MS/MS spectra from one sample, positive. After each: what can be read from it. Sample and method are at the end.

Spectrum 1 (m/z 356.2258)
m/z=86.0961, abundance=8 / m/z=89.0593, abundance=25, label=C4H9O2+ / m/z=117.0539, abundance=100, label=C5H9O3+ / m/z=133.0851, abundance=22, label=C6H13O3+ / m/z=161.0802, abundance=12, label=C7H13O4+ / m/z=177.1112, abundance=9, label=C8H17O4+ / m/z=292.1184, abundance=6 / m/z=311.1683, abundance=47, label=C13H27O8+ (C2H7N lost) / m/z=320.1133, abundance=6 / m/z=321.0954, abundance=6 / m/z=321.1260, abundance=6 / m/z=338.1220, abundance=10 / m/z=339.1039, abundance=6 / m/z=356.2222, abundance=34, label=C15H34NO8+ (precursor)
Assignment: Ion C15H34NO8+, likely [M+NH4]+ of C15H30O8; structure open. Confidence 0.95. It comes off at 214 s.

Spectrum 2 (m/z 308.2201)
m/z=246.2202, abundance=21, label=C17H28N+ (CH2O3 lost) / m/z=264.2306, abundance=100, label=C17H30NO+ (CO2 lost) / m/z=290.1577, abundance=3 / m/z=308.2195, abundance=87, label=C18H30NO3+ (precursor)
Assignment: Best ion formula, uncertain: C18H30NO3+. This ion alone may not settle the call. Confidence 0.54. It comes off at 207 s.

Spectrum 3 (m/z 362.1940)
m/z=79.0538, abundance=1, label=C6H7+ / m/z=91.0537, abundance=2, label=C7H7+ / m/z=93.0693, abundance=1, label=C7H9+ / m/z=95.0485, abundance=1, label=C6H7O+ / m/z=105.0692, abundance=1, label=C8H9+ / m/z=107.0485, abundance=1, label=C7H7O+ / m/z=119.0849, abundance=2, label=C9H11+ / m/z=124.0749, abundance=19, label=C7H10NO+ / m/z=129.0691, abundance=1, label=C10H9+ / m/z=143.0846, abundance=2, label=C11H11+ / m/z=147.0796, abundance=2, label=C10H11O+ / m/z=161.0951, abundance=1, label=C11H13O+ / m/z=178.0851, abundance=11, label=C10H12NO2+ / m/z=362.1936, abundance=100, label=C20H28NO5+ (precursor)
Assignment: Best ion formula, uncertain: C20H28NO5+. Confidence 0.65. It comes off at 227 s.

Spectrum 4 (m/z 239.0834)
m/z=89.0592, abundance=4 / m/z=119.0848, abundance=2 / m/z=142.0643, abundance=10, label=C10H8N+ (CH7NO2S lost) / m/z=143.0721, abundance=10, label=C10H9N+• / m/z=144.0799, abundance=41, label=C10H10N+ (CH5NO2S lost) / m/z=147.0796, abundance=2 / m/z=161.0952, abundance=2 / m/z=175.1106, abundance=2 / m/z=179.0685, abundance=4 / m/z=179.1042, abundance=2 / m/z=193.0843, abundance=3 / m/z=221.1130, abundance=3 / m/z=222.0571, abundance=100, label=C11H12NO2S+ (NH3 lost) / m/z=239.0858, abundance=6, label=C11H15N2O2S+ (precursor)
Assignment: Best ion formula, uncertain: C11H15N2O2S+. Confidence 0.77. It comes off at 208 s.

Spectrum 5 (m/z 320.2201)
m/z=81.0696, abundance=3, label=C6H9+ / m/z=93.0693, abundance=4, label=C7H9+ / m/z=96.0802, abundance=3, label=C6H10N+ / m/z=105.0692, abundance=3, label=C8H9+ / m/z=107.0849, abundance=4, label=C8H11+ / m/z=110.0958, abundance=7, label=C7H12N+ / m/z=142.1217, abundance=4, label=C8H16NO+ / m/z=162.0902, abundance=5, label=C10H12NO+ / m/z=242.1892, abundance=5, label=C17H24N+ (C2H6O3 lost) / m/z=260.1994, abundance=16, label=C17H26NO+ (C2H4O2 lost) / m/z=278.2098, abundance=18, label=C17H28NO2+ (C2H2O lost) / m/z=302.1407, abundance=3 / m/z=302.2083, abundance=5 / m/z=320.2208, abundance=100, label=C19H30NO3+ (precursor)
Assignment: Composition C19H30NO3+; not identified further. Confidence 1.00. It comes off at 232 s.

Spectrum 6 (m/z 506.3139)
m/z=86.0959, abundance=7 / m/z=87.0436, abundance=10, label=C4H7O2+ / m/z=89.0592, abundance=100, label=C4H9O2+ / m/z=101.0592, abundance=17, label=C5H9O2+ / m/z=133.0851, abundance=92, label=C6H13O3+ / m/z=145.0851, abundance=14, label=C7H13O3+ / m/z=177.1109, abundance=18, label=C8H17O4+ / m/z=182.1892, abundance=39, label=C12H24N+ / m/z=189.1114, abundance=6, label=C9H17O4+ / m/z=195.1216, abundance=5, label=C8H19O5+ / m/z=230.1131, abundance=5 / m/z=239.1477, abundance=6, label=C10H23O6+ / m/z=283.1733, abundance=5, label=C12H27O7+ / m/z=489.2873, abundance=22, label=C21H45O12+ (NH3 lost)
Assignment: Composition C21H48NO12+; not identified further. Confidence 1.00. It comes off at 221 s.

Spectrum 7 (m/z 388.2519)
m/z=84.0439, abundance=5 / m/z=86.0960, abundance=23 / m/z=87.0437, abundance=4, label=C4H7O2+ / m/z=89.0592, abundance=100, label=C4H9O2+ / m/z=116.0699, abundance=5 / m/z=133.0851, abundance=69, label=C6H13O3+ / m/z=144.0647, abundance=9 / m/z=176.0907, abundance=23, label=C7H14NO4+ / m/z=177.1111, abundance=20, label=C8H17O4+ / m/z=185.1637, abundance=9 / m/z=343.2656, abundance=4 / m/z=353.1216, abundance=5 / m/z=371.2256, abundance=26, label=C16H35O9+ (NH3 lost) / m/z=388.2471, abundance=15, label=C16H38NO9+ (precursor)
Assignment: Composition C16H38NO9+; not identified further. Confidence 0.99. It comes off at 211 s.

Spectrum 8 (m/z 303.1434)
m/z=86.0960, abundance=2 / m/z=106.0280, abundance=8, label=C6H4NO+ / m/z=127.0493, abundance=3 / m/z=135.0544, abundance=3 / m/z=139.0492, abundance=3 / m/z=177.1013, abundance=9, label=C10H13N2O+ / m/z=181.0960, abundance=97, label=C9H13N2O2+ / m/z=231.1192, abundance=2 / m/z=285.1329, abundance=100, label=C15H17N4O2+ (H2O lost) / m/z=303.1418, abundance=35, label=C15H19N4O3+ (precursor)
Assignment: Best formula C15H18N4O3 as [M+H]+; not identified further. It comes off at 208 s.

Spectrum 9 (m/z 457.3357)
m/z=83.0851, abundance=3, label=C6H11+ / m/z=100.0387, abundance=5, label=C4H6NO2+ / m/z=100.1114, abundance=36, label=C6H14N+ / m/z=182.1165, abundance=21, label=C10H16NO2+ / m/z=209.1635, abundance=12, label=C12H21N2O+ / m/z=210.1476, abundance=5, label=C12H20NO2+ / m/z=214.1426, abundance=6, label=C11H20NO3+ / m/z=227.1740, abundance=5, label=C12H23N2O2+ / m/z=231.1686, abundance=5, label=C11H23N2O3+ / m/z=309.1790, abundance=5 / m/z=407.2991, abundance=5, label=C22H39N4O3+ (CH6O2 lost) / m/z=425.3101, abundance=5, label=C22H41N4O4+ (CH4O lost) / m/z=439.3255, abundance=3, label=C23H43N4O4+ (H2O lost) / m/z=457.3357, abundance=100, label=C23H45N4O5+ (precursor)
Assignment: Ion C23H45N4O5+, likely [M+H]+ of C23H44N4O5; structure open. Confidence 0.98. It comes off at 206 s.
Structure candidates for C23H44N4O5 [M+H]+, most likely first: COC(=O)CCC(=O)NCCCCCCNC(=O)CCCCC(=O)NCCCCCCN (in silico) 16% | something else 84%

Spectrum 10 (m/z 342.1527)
m/z=80.0492, abundance=49, label=C5H6N+ / m/z=89.0592, abundance=16, label=C4H9O2+ / m/z=98.0595, abundance=34, label=C5H8NO+ / m/z=101.0592, abundance=16, label=C5H9O2+ / m/z=117.0539, abundance=100, label=C5H9O3+ / m/z=130.0855, abundance=16, label=C6H12NO2+ / m/z=158.0704, abundance=23 / m/z=159.0795, abundance=22, label=C11H11O+ / m/z=182.0483, abundance=14 / m/z=282.1319, abundance=48, label=C14H20NO5+ (C2H4O2 lost) / m/z=282.9948, abundance=20 / m/z=307.1161, abundance=14, label=C16H19O6+ (H2O + NH3 lost) / m/z=324.1426, abundance=14, label=C16H22NO6+ (H2O lost) / m/z=342.1557, abundance=22, label=C16H24NO7+ (precursor)
Assignment: Composition C16H24NO7+; not identified further. Confidence 0.98. It comes off at 226 s.

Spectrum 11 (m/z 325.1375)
m/z=81.0333, abundance=12, label=C5H5O+ / m/z=85.0643, abundance=13, label=C5H9O+ / m/z=114.0907, abundance=100, label=C6H12NO+ / m/z=127.0746, abundance=20, label=C7H11O2+ / m/z=131.1171, abundance=95, label=C6H15N2O+ / m/z=143.1168, abundance=12, label=C7H15N2O+ / m/z=191.0805, abundance=94, label=C10H11N2O2+ / m/z=199.1791, abundance=16 / m/z=257.1844, abundance=37 / m/z=261.1128, abundance=13 / m/z=279.1299, abundance=17 / m/z=293.1442, abundance=14 / m/z=307.1267, abundance=58, label=C15H19N2O5+ (H2O lost) / m/z=325.1347, abundance=50, label=C15H21N2O6+ (precursor)
Assignment: Ion C15H21N2O6+, likely [M+H]+ of C15H20N2O6; structure open. Confidence 0.88. It comes off at 217 s.
Structure candidates for C15H20N2O6 [M+H]+, most likely first: Quinoxalinedione + 2Methyl +, Cc1cc2[nH]c(=O)c(=O)n(CC(O)C(O)C(O)CO)c2cc1C 11% | something else 89%

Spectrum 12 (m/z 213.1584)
m/z=86.0960, abundance=11, label=C5H12N+ / m/z=100.0750, abundance=11, label=C5H10NO+ / m/z=109.0641, abundance=3 / m/z=111.0434, abundance=14, label=C6H7O2+ / m/z=112.0750, abundance=6, label=C6H10NO+ / m/z=128.0698, abundance=18, label=C6H10NO2+ (C5H11N lost) / m/z=135.0796, abundance=3 / m/z=140.0697, abundance=6, label=C7H10NO2+ (C4H11N lost) / m/z=149.0952, abundance=3 / m/z=153.0537, abundance=4 / m/z=168.1373, abundance=72, label=C10H18NO+ (CH3NO lost) / m/z=195.1004, abundance=3 / m/z=196.1320, abundance=100, label=C11H18NO2+ (NH3 lost) / m/z=213.1587, abundance=5, label=C11H21N2O2+ (precursor)
Assignment: Composition C11H21N2O2+; not identified further. Confidence 1.00. It comes off at 228 s.

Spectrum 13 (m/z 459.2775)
m/z=86.0960, abundance=8 / m/z=87.0436, abundance=7, label=C4H7O2+ / m/z=89.0592, abundance=100, label=C4H9O2+ / m/z=107.0697, abundance=3 / m/z=131.0696, abundance=2 / m/z=133.0851, abundance=55, label=C6H13O3+ / m/z=176.0907, abundance=3 / m/z=177.1110, abundance=12, label=C8H17O4+
Assignment: [M+H]+ of C20H42O11: decaethylene glycol, OCCOCCOCCOCCOCCOCCOCCOCCOCCOCCO. Confidence 0.91. It comes off at 233 s.
Structure candidates for C20H42O11 [M+H]+, most likely first: decaethylene glycol, OCCOCCOCCOCCOCCOCCOCCOCCOCCOCCO 91% | something else 9%

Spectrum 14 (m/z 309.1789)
m/z=84.0440, abundance=3, label=C4H6NO+ / m/z=86.0960, abundance=15, label=C5H12N+ / m/z=91.0536, abundance=6, label=C7H7+ / m/z=119.0484, abundance=6, label=C8H7O+ / m/z=120.0800, abundance=22, label=C8H10N+ / m/z=121.0641, abundance=3, label=C8H9O+ / m/z=136.0749, abundance=100, label=C8H10NO+ / m/z=144.1011, abundance=2, label=C7H14NO2+ / m/z=146.1166, abundance=22, label=C7H16NO2+ / m/z=147.0431, abundance=2 / m/z=180.1008, abundance=13, label=C10H14NO2+ / m/z=249.1584, abundance=3, label=C14H21N2O2+ (C2H4O2 lost) / m/z=291.1316, abundance=2 / m/z=309.1803, abundance=8, label=C16H25N2O4+ (precursor)
Assignment: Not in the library, but it fragments like H-Tyr-Leu-OH (CC(C)CC(NC(=O)C(N)Cc1ccc(O)cc1)C(=O)O) offset by +14.0157 = +CH2. Formula C16H24N2O4, [M+H]+. Most simply one more CH2 (methylated form or homolog), position undetermined. The link is tentative. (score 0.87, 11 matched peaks). It comes off at 224 s.

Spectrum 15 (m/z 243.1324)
m/z=84.0440, abundance=76, label=C4H6NO+ / m/z=86.0960, abundance=100, label=C5H12N+ / m/z=98.9836, abundance=3 / m/z=129.0649, abundance=8, label=C5H9N2O2+ / m/z=132.1010, abundance=77, label=C6H14NO2+ / m/z=141.0647, abundance=7 / m/z=165.0536, abundance=3 / m/z=165.0900, abundance=2 / m/z=179.0694, abundance=3 / m/z=179.1053, abundance=2 / m/z=183.1119, abundance=17, label=C9H15N2O2+ (C2H4O2 lost) / m/z=197.0800, abundance=2 / m/z=197.1272, abundance=60, label=C10H17N2O2+ (CH2O2 lost) / m/z=243.1328, abundance=14, label=C11H19N2O4+ (precursor)
Assignment: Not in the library, but it fragments like Pyroglutamylvaline (CC(C)C(NC(=O)C1CCC(=O)N1)C(=O)O) offset by +14.0157 = +CH2. Formula C11H18N2O4, [M+H]+. The formula is firmer than the structure. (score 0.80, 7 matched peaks). It comes off at 210 s.

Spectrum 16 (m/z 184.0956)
m/z=83.0487, abundance=4, label=C5H7O+ / m/z=84.0884, abundance=3 / m/z=95.0849, abundance=2 / m/z=96.0802, abundance=4 / m/z=101.0591, abundance=5, label=C5H9O2+ (C4H5NO lost) / m/z=101.1147, abundance=4 / m/z=110.0594, abundance=28, label=C6H8NO+ (C3H6O2 lost) / m/z=122.0957, abundance=3 / m/z=124.0749, abundance=100, label=C7H10NO+ (C2H4O2 lost) / m/z=138.0903, abundance=24, label=C8H12NO+ (CH2O2 lost) / m/z=152.0696, abundance=8, label=C8H10NO2+ (CH4O lost) / m/z=166.0849, abundance=25, label=C9H12NO2+ (H2O lost) / m/z=166.1214, abundance=4 / m/z=184.0956, abundance=61, label=C9H14NO3+ (precursor)
Assignment: Composition C9H14NO3+; not identified further. Confidence 1.00. It comes off at 225 s.

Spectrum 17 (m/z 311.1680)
m/z=86.0959, abundance=2 / m/z=87.0436, abundance=3 / m/z=89.0592, abundance=28, label=C4H9O2+ / m/z=117.0539, abundance=100, label=C5H9O3+ / m/z=133.0851, abundance=12, label=C6H13O3+ / m/z=161.0800, abundance=4, label=C7H13O4+ / m/z=177.1114, abundance=2 / m/z=276.0852, abundance=4 / m/z=293.1453, abundance=3
Assignment: Composition C13H27O8+; not identified further. Confidence 1.00. It comes off at 214 s.

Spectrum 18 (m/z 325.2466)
m/z=81.0695, abundance=7, label=C6H9+ / m/z=84.0803, abundance=3 / m/z=85.0643, abundance=11, label=C5H9O+ / m/z=109.0641, abundance=8, label=C7H9O+ / m/z=114.0906, abundance=98, label=C6H12NO+ / m/z=127.0744, abundance=16, label=C7H11O2+ / m/z=131.1169, abundance=100, label=C6H15N2O+ / m/z=143.1168, abundance=5, label=C7H15N2O+ / m/z=199.1790, abundance=14, label=C11H23N2O+ / m/z=255.1687, abundance=2 / m/z=257.1842, abundance=23, label=C13H25N2O3+ (C5H8 lost) / m/z=325.2465, abundance=71, label=C18H33N2O3+ (precursor)
Assignment: Ion C18H33N2O3+, likely [M+H]+ of C18H32N2O3; structure open. Confidence 0.85. It comes off at 211 s.

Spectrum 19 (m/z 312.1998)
m/z=87.0436, abundance=100, label=C4H7O2+ / m/z=89.0592, abundance=5, label=C4H9O2+ / m/z=117.0539, abundance=4, label=C5H9O3+ / m/z=131.0695, abundance=7, label=C6H11O3+ / m/z=157.0851, abundance=3 / m/z=175.0955, abundance=25 / m/z=263.1473, abundance=6, label=C12H23O6+ (CH7NO lost) / m/z=280.1735, abundance=5, label=C12H26NO6+ (CH4O lost) / m/z=294.0956, abundance=2 / m/z=294.1327, abundance=2 / m/z=312.2010, abundance=10, label=C13H30NO7+ (precursor)
Assignment: Ion C13H30NO7+, likely [M+NH4]+ of C13H26O7; structure open. Confidence 0.98. It comes off at 228 s.
Structure candidates for C13H26O7 [M+NH4]+, most likely first: COCCOCCOCCOCCOCCOC(C)=O 18% | 2-methoxy-1,4,7,10,13,16-hexaoxacyclooctadecane, COC1COCCOCCOCCOCCOCCO1 7% | COCCOCCOCCOCCOCCOCC=O 3% | something else 72%

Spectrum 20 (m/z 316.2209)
m/z=86.0960, abundance=100, label=C5H12N+ / m/z=132.1011, abundance=16, label=C6H14NO2+ / m/z=157.1326, abundance=41, label=C8H17N2O+ / m/z=176.1059, abundance=5 / m/z=185.1273, abundance=34, label=C9H17N2O2+ / m/z=203.1379, abundance=21, label=C9H19N2O3+ / m/z=281.0999, abundance=2 / m/z=316.2229, abundance=5, label=C15H30N3O4+ (precursor)
Assignment: Ion C15H30N3O4+, likely [M+H]+ of C15H29N3O4; structure open. Confidence 1.00. It comes off at 206 s.
Structure candidates for C15H29N3O4 [M+H]+, most likely first: Leu-Ala-Leu, CC(C)CC(N)C(=O)NC(C)C(=O)NC(CC(C)C)C(=O)O 13% | something else 87%

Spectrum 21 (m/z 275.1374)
m/z=138.0542, abundance=16, label=C7H8NO2+ / m/z=138.0905, abundance=14, label=C8H12NO+ / m/z=157.0420, abundance=7 / m/z=164.0708, abundance=6 / m/z=167.0807, abundance=8, label=C8H11N2O2+ / m/z=188.1059, abundance=5, label=C12H14NO+ (C3H5NO2 lost) / m/z=202.0851, abundance=11, label=C12H12NO2+ (C3H7NO lost) / m/z=229.1325, abundance=100, label=C14H17N2O+ (CH2O2 lost) / m/z=230.1166, abundance=15, label=C14H16NO2+ (CH3NO lost) / m/z=230.1402, abundance=11, label=C14H18N2O+• / m/z=243.0786, abundance=24 / m/z=257.1267, abundance=17, label=C15H17N2O2+ (H2O lost) / m/z=258.1110, abundance=42, label=C15H16NO3+ (NH3 lost) / m/z=275.1376, abundance=98, label=C15H19N2O3+ (precursor)
Assignment: Composition C15H19N2O3+; not identified further. Confidence 0.98. It comes off at 216 s.

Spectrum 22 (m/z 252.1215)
m/z=83.0488, abundance=3, label=C5H7O+ / m/z=108.0801, abundance=4, label=C7H10N+ / m/z=111.0433, abundance=8, label=C6H7O2+ / m/z=117.0538, abundance=2, label=C5H9O3+ / m/z=118.0572, abundance=2 / m/z=124.0749, abundance=29, label=C7H10NO+ / m/z=136.0748, abundance=4, label=C8H10NO+ / m/z=188.1056, abundance=4, label=C12H14NO+ (CH2O2 + H2O lost) / m/z=192.1006, abundance=7, label=C11H14NO2+ (C2H4O2 lost) / m/z=206.1159, abundance=1 / m/z=216.1007, abundance=2, label=C13H14NO2+ (2 H2O lost) / m/z=234.0768, abundance=1 / m/z=234.1111, abundance=16, label=C13H16NO3+ (H2O lost) / m/z=252.1216, abundance=100, label=C13H18NO4+ (precursor)
Assignment: Composition C13H18NO4+; not identified further. Confidence 1.00. It comes off at 229 s.

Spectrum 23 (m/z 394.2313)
m/z=86.0960, abundance=13, label=C5H12N+ / m/z=116.0699, abundance=15, label=C5H10NO2+ / m/z=120.0801, abundance=42, label=C8H10N+ / m/z=121.0640, abundance=19, label=C8H9O+ / m/z=136.0749, abundance=100, label=C8H10NO+ / m/z=144.0647, abundance=16, label=C6H10NO3+ / m/z=171.1481, abundance=55, label=C9H19N2O+ / m/z=176.0907, abundance=46, label=C7H14NO4+ / m/z=179.0692, abundance=27, label=C10H11O3+ / m/z=196.0957, abundance=52, label=C10H14NO3+ / m/z=199.1428, abundance=19, label=C10H19N2O2+ / m/z=235.1428, abundance=54, label=C13H19N2O2+ / m/z=247.1276, abundance=11, label=C10H19N2O5+ / m/z=263.1377, abundance=19, label=C14H19N2O3+
Assignment: Ion C20H32N3O5+, likely [M+H]+ of C20H31N3O5; structure open. Confidence 0.99. It comes off at 219 s.

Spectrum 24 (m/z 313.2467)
m/z=84.0804, abundance=2 / m/z=112.0750, abundance=5, label=C6H10NO+ / m/z=114.0907, abundance=23, label=C6H12NO+ / m/z=115.0747, abundance=75, label=C6H11O2+ / m/z=154.1217, abundance=37, label=C9H16NO+ / m/z=171.1482, abundance=15, label=C9H19N2O+ / m/z=176.0558, abundance=4 / m/z=186.1477, abundance=2 / m/z=213.1585, abundance=7, label=C11H21N2O2+ / m/z=227.1740, abundance=3 / m/z=245.1846, abundance=100, label=C12H25N2O3+ (C5H8 lost) / m/z=295.0898, abundance=3 / m/z=313.2469, abundance=71, label=C17H33N2O3+ (precursor)
Assignment: Composition C17H33N2O3+; not identified further. Confidence 0.99. It comes off at 213 s.

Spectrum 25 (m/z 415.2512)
m/z=86.0960, abundance=4 / m/z=87.0436, abundance=6, label=C4H7O2+ / m/z=89.0592, abundance=100, label=C4H9O2+ / m/z=107.0697, abundance=3, label=C4H11O3+ / m/z=130.0854, abundance=3 / m/z=133.0851, abundance=58, label=C6H13O3+ / m/z=177.1111, abundance=13, label=C8H17O4+ / m/z=415.2514, abundance=3, label=C18H39O10+ (precursor)
Assignment: C18H38O10, [M+H]+: Nonaethylene glycol or an isomer (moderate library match). OCCOCCOCCOCCOCCOCCOCCOCCOCCO. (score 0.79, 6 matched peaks). It comes off at 221 s.

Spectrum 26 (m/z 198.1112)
m/z=85.0643, abundance=100, label=C5H9O+ / m/z=91.0536, abundance=8, label=C7H7+ / m/z=138.0904, abundance=17, label=C8H12NO+ (C2H4O2 lost) / m/z=180.1006, abundance=16, label=C10H14NO2+ (H2O lost) / m/z=198.1111, abundance=28, label=C10H16NO3+ (precursor)
Assignment: Composition C10H16NO3+; not identified further. Confidence 1.00. It comes off at 216 s.

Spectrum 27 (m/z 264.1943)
m/z=85.0644, abundance=2 / m/z=91.0537, abundance=56, label=C7H7+ / m/z=129.0902, abundance=3, label=C7H13O2+ / m/z=172.1322, abundance=29, label=C9H18NO2+ (C7H8 lost) / m/z=204.1143, abundance=2 / m/z=246.0737, abundance=2 / m/z=246.1102, abundance=2 / m/z=264.1944, abundance=100, label=C16H26NO2+ (precursor)
Assignment: Ion C16H26NO2+, likely [M]+ of C16H26NO2; structure open. Confidence 0.92. It comes off at 229 s.
Structure candidates, most likely first: COC(=O)CCCCC[N+](C)(C)Cc1ccccc1 as [M]+ (in silico) 21% | methyl 6-[benzyl(ethyl)amino]hexanoate, CCN(CCCCCC(=O)OC)Cc1ccccc1 as [M+H]+ 9% | something else 70%

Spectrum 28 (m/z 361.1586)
m/z=84.0440, abundance=3 / m/z=96.0438, abundance=5, label=C5H6NO+ / m/z=98.0595, abundance=5, label=C5H8NO+ / m/z=104.0700, abundance=4 / m/z=109.0278, abundance=2 / m/z=116.0699, abundance=9, label=C5H10NO2+ / m/z=126.0542, abundance=14, label=C6H8NO2+ / m/z=138.0541, abundance=100, label=C7H8NO2+ / m/z=144.0647, abundance=23, label=C6H10NO3+ / m/z=168.0645, abundance=19, label=C8H10NO3+ / m/z=176.0907, abundance=14, label=C7H14NO4+ / m/z=186.0750, abundance=10, label=C8H12NO4+ / m/z=239.1014, abundance=10, label=C11H15N2O4+ / m/z=343.1376, abundance=9
Assignment: Best ion formula, uncertain: C15H25N2O8+. Confidence 0.62. It comes off at 213 s.
Structure candidates, most likely first: COC(=O)C(C)NC(=O)C(C)OC1C(O)C2COC(O2)C1NC(C)=O as [M+H]+ (in silico) 9% | COC(=O)C(C)NC(=O)C(C)OC1C(O)C(CO)OC(O)C1NC(C)=O as [M+H-H2O]+ (in silico) 4% | something else 87%

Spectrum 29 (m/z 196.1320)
m/z=86.0961, abundance=14, label=C5H12N+ / m/z=111.0435, abundance=13, label=C6H7O2+ (C5H11N lost) / m/z=112.0750, abundance=15, label=C6H10NO+ (C5H8O lost) / m/z=113.9631, abundance=35 / m/z=124.0751, abundance=11, label=C7H10NO+ (C4H8O lost) / m/z=131.9734, abundance=24 / m/z=136.0746, abundance=25, label=C8H10NO+ (C3H8O lost) / m/z=150.0899, abundance=15, label=C9H12NO+ (C2H6O lost) / m/z=164.0695, abundance=21 / m/z=168.1373, abundance=100, label=C10H18NO+ (CO lost) / m/z=178.0484, abundance=22 / m/z=178.0845, abundance=27 / m/z=178.1212, abundance=27, label=C11H16NO+ (H2O lost) / m/z=196.1319, abundance=71, label=C11H18NO2+ (precursor)
Assignment: Composition C11H18NO2+; not identified further. Confidence 0.98. It comes off at 229 s.

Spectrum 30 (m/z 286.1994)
m/z=86.0596, abundance=3 / m/z=86.0959, abundance=5, label=C5H12N+ / m/z=98.0595, abundance=8, label=C5H8NO+ / m/z=101.0591, abundance=60, label=C5H9O2+ / m/z=118.0855, abundance=6, label=C5H12NO2+ / m/z=138.0902, abundance=3 / m/z=140.1060, abundance=15, label=C8H14NO+ / m/z=168.1008, abundance=22, label=C9H14NO2+ / m/z=195.1126, abundance=4 / m/z=216.1222, abundance=3 / m/z=218.1374, abundance=100, label=C10H20NO4+ (C5H8 lost) / m/z=268.1172, abundance=3 / m/z=269.0990, abundance=3 / m/z=286.1998, abundance=61, label=C15H28NO4+ (precursor)
Assignment: Composition C15H28NO4+; not identified further. Confidence 0.96. It comes off at 207 s.

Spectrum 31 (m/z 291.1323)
m/z=124.0750, abundance=21, label=C7H10NO+ / m/z=138.0906, abundance=4, label=C8H12NO+ / m/z=140.0698, abundance=4, label=C7H10NO2+ / m/z=154.0488, abundance=4, label=C7H8NO3+ / m/z=200.1058, abundance=4, label=C13H14NO+ (C2H5NO3 lost) / m/z=214.1058, abundance=7, label=C10H16NO4+ (C5H3N lost) / m/z=228.1007, abundance=14, label=C14H14NO2+ (CH5NO2 lost) / m/z=243.1119, abundance=4, label=C14H15N2O2+ (CH4O2 lost) / m/z=245.1275, abundance=35, label=C14H17N2O2+ (CH2O2 lost) / m/z=246.1111, abundance=9, label=C14H16NO3+ (CH3NO lost) / m/z=255.1116, abundance=3, label=C15H15N2O2+ (2 H2O lost) / m/z=273.1223, abundance=14, label=C15H17N2O3+ (H2O lost) / m/z=274.1057, abundance=10, label=C15H16NO4+ (NH3 lost) / m/z=291.1328, abundance=100, label=C15H19N2O4+ (precursor)
Assignment: Composition C15H19N2O4+; not identified further. Confidence 1.00. It comes off at 230 s.

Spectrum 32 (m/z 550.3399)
m/z=86.0959, abundance=7 / m/z=87.0436, abundance=14, label=C4H7O2+ / m/z=89.0592, abundance=100, label=C4H9O2+ / m/z=101.0591, abundance=15, label=C5H9O2+ / m/z=116.0696, abundance=5 / m/z=120.0801, abundance=10 / m/z=133.0851, abundance=80, label=C6H13O3+ / m/z=145.0850, abundance=13, label=C7H13O3+ / m/z=177.1112, abundance=22, label=C8H17O4+ / m/z=189.1108, abundance=5, label=C9H17O4+ / m/z=239.1478, abundance=6, label=C10H23O6+ / m/z=243.1694, abundance=4 / m/z=283.1733, abundance=5, label=C12H27O7+ / m/z=533.3133, abundance=17, label=C23H49O13+ (NH3 lost)
Assignment: Best ion formula, uncertain: C23H52NO13+. Confidence 0.68. It comes off at 233 s.

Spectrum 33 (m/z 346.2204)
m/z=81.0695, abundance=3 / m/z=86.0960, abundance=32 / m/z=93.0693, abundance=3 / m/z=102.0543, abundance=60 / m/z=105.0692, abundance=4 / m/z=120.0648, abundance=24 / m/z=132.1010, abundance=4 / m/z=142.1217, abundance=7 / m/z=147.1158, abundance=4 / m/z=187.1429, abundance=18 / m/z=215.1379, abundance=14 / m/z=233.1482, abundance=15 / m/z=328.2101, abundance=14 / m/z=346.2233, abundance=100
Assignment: No annotation. It comes off at 210 s.

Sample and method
Source given for the study: environmental samples
Acquired on: Q Exactive
Preparation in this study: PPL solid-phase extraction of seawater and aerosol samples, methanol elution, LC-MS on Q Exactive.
Material: seawater dissolved organic matter
Extract: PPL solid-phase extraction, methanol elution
Time: bloom 3
Title: IIN - MART2018 Sea Spray Aerosol
